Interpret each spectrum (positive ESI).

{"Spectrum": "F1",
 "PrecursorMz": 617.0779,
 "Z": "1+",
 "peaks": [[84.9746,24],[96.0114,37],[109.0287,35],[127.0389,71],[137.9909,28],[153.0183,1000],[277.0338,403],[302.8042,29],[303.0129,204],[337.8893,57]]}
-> Ion formula C27H21O17+; adduct and structure open. RT 2.0 min.
Assigned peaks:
277.0338: C13H9O7+
153.0183: C7H5O4+
127.0389: C6H7O3+

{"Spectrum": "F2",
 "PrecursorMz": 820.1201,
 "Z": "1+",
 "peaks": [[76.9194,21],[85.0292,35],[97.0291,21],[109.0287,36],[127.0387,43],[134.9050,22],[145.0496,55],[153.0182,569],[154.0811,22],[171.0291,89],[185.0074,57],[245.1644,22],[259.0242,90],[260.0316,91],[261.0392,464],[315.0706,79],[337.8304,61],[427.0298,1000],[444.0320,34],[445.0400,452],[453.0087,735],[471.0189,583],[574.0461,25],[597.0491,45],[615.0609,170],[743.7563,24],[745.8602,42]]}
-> Ion formula C34H30NO23+; adduct and structure open. RT 2.8 min.
Assigned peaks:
615.0609: C27H19O17+
471.0189: C21H11O13+
445.0400: C20H13O12+
427.0298: C20H11O11+
315.0706: C13H15O9+
261.0392: C13H9O6+
259.0242: C13H7O6+
185.0074: C7H5O6+
171.0291: C7H7O5+
153.0182: C7H5O4+
145.0496: C6H9O4+
127.0387: C6H7O3+

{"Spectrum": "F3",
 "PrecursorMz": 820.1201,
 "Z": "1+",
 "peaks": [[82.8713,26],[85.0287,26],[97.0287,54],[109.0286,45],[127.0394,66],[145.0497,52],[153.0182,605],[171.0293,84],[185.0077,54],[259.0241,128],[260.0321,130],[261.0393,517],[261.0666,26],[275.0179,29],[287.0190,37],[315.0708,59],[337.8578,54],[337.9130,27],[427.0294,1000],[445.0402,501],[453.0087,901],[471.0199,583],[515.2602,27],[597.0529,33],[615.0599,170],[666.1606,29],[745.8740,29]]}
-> Ion formula C34H30NO23+; adduct and structure open. RT 2.7 min.
Assigned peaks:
471.0199: C21H11O13+
445.0402: C20H13O12+
427.0294: C20H11O11+
315.0708: C13H15O9+
261.0393: C13H9O6+
260.0321: C13H8O6+•
259.0241: C13H7O6+
185.0077: C7H5O6+
171.0293: C7H7O5+
153.0182: C7H5O4+
145.0497: C6H9O4+
127.0394: C6H7O3+
109.0286: C6H5O2+
97.0287: C5H5O2+

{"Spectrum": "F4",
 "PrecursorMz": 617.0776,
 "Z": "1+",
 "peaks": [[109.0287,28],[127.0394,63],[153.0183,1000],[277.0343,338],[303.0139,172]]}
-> Ion formula C27H21O17+; adduct and structure open. RT 2.0 min.
Assigned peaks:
277.0343: C13H9O7+
153.0183: C7H5O4+
127.0394: C6H7O3+

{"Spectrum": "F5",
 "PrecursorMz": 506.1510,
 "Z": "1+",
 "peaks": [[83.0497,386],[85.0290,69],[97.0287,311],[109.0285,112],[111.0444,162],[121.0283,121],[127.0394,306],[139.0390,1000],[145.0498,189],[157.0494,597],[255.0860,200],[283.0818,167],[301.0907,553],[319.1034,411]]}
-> Likely formula C20H24O14 ([M+NH4]+, ion C20H28NO14+). RT 2.4 min.
Assigned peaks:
319.1034: C13H19O9+
283.0818: C13H15O7+
255.0860: C12H15O6+
157.0494: C7H9O4+
145.0498: C6H9O4+
139.0390: C7H7O3+
127.0394: C6H7O3+
121.0283: C7H5O2+
111.0444: C6H7O2+
109.0285: C6H5O2+
97.0287: C5H5O2+
85.0290: C4H5O2+
83.0497: C5H7O+

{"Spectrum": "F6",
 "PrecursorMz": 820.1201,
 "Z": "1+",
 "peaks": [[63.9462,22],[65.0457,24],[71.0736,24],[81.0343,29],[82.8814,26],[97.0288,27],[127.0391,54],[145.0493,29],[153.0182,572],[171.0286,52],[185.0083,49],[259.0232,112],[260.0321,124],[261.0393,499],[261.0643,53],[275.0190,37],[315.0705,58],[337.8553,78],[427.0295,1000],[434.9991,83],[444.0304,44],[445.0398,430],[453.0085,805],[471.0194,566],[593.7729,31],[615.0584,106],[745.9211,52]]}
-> Ion formula C34H30NO23+; adduct and structure open. Likely class: Tannins. RT 2.7 min.
Assigned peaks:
471.0194: C21H11O13+
445.0398: C20H13O12+
427.0295: C20H11O11+
261.0393: C13H9O6+
260.0321: C13H8O6+•
259.0232: C13H7O6+
185.0083: C7H5O6+
171.0286: C7H7O5+
153.0182: C7H5O4+
127.0391: C6H7O3+

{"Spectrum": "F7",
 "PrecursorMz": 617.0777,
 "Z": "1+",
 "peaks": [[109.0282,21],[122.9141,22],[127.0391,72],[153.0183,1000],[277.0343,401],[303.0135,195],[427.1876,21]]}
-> Ion formula C27H21O17+; adduct and structure open. RT 2.0 min.
Assigned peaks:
277.0343: C13H9O7+
153.0183: C7H5O4+
127.0391: C6H7O3+

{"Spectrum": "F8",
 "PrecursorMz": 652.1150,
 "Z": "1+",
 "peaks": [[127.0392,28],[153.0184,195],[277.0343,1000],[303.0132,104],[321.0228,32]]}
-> Likely formula C27H22O18 ([M+NH4]+, ion C27H26NO18+). RT 2.0 min.
Candidates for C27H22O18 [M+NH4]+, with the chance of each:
Strictinin, O=C(OC1OC2COC(=O)c3cc(O)c(O)c(O)c3-c3c(cc(O)c(O)c3O)C(=O)OC2C(O)C1O)c1cc(O)c(O)c(O)c1 (0.10)
sanguiin h4, O=C(OC1OC(CO)C(O)C2OC(=O)c3cc(O)c(O)c(O)c3-c3c(cc(O)c(O)c3O)C(=O)OC12)c1cc(O)c(O)c(O)c1 (0.05)
O=C(OC1C(O)OC2COC(=O)c3cc(O)c(O)c(O)c3-c3c(cc(O)c(O)c3O)C(=O)OC2C1O)c1cc(O)c(O)c(O)c1 (0.04)
Hippomannin A, O=CC(OC(=O)c1cc(O)c(O)c(O)c1)C(O)C1OC(=O)c2cc(O)c(O)c(O)c2-c2c(cc(O)c(O)c2O)C(=O)OCC1O (0.04)
something else (0.77)
Assigned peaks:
277.0343: C13H9O7+
153.0184: C7H5O4+

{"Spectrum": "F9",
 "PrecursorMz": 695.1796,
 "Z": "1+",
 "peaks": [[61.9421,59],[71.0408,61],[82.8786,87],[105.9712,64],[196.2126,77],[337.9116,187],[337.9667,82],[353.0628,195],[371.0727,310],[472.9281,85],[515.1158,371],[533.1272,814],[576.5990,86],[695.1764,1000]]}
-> Likely formula C29H36O18 ([M+Na]+, ion C29H36NaO18+). RT 2.0 min.
Assigned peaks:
695.1764: precursor
533.1272: C23H26NaO13+
515.1158: C23H24NaO12+
353.0628: C17H14NaO7+

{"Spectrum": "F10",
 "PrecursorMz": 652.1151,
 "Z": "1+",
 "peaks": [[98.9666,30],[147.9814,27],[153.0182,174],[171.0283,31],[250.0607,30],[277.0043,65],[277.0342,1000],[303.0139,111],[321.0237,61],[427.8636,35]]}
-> Likely formula C27H22O18 ([M+NH4]+, ion C27H26NO18+). Likely class: Tannins. RT 2.1 min.
Candidates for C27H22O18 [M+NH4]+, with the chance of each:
Strictinin, O=C(OC1OC2COC(=O)c3cc(O)c(O)c(O)c3-c3c(cc(O)c(O)c3O)C(=O)OC2C(O)C1O)c1cc(O)c(O)c(O)c1 (0.10)
sanguiin h4, O=C(OC1OC(CO)C(O)C2OC(=O)c3cc(O)c(O)c(O)c3-c3c(cc(O)c(O)c3O)C(=O)OC12)c1cc(O)c(O)c(O)c1 (0.05)
O=C(OC1C(O)OC2COC(=O)c3cc(O)c(O)c(O)c3-c3c(cc(O)c(O)c3O)C(=O)OC2C1O)c1cc(O)c(O)c(O)c1 (0.04)
Hippomannin A, O=CC(OC(=O)c1cc(O)c(O)c(O)c1)C(O)C1OC(=O)c2cc(O)c(O)c(O)c2-c2c(cc(O)c(O)c2O)C(=O)OCC1O (0.04)
something else (0.77)
Assigned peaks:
321.0237: C14H9O9+
277.0342: C13H9O7+
277.0043: C5H9O13+
153.0182: C7H5O4+

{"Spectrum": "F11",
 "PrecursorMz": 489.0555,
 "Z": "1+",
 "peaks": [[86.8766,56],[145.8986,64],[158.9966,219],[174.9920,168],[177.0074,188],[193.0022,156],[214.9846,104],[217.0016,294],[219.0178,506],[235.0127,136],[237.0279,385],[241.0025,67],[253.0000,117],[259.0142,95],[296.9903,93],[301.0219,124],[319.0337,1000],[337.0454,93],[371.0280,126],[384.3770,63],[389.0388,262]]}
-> Unknown. RT 2.3 min.

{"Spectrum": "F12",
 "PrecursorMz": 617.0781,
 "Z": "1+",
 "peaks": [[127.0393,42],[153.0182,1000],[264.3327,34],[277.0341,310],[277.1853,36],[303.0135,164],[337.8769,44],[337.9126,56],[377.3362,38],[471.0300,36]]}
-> Ion formula C27H21O17+; adduct and structure open. RT 2.0 min.
Assigned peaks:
277.0341: C13H9O7+
153.0182: C7H5O4+
127.0393: C6H7O3+

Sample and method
Sample origin: Loropetalum chinense
Instrument: Orbitrap Fusion
Sample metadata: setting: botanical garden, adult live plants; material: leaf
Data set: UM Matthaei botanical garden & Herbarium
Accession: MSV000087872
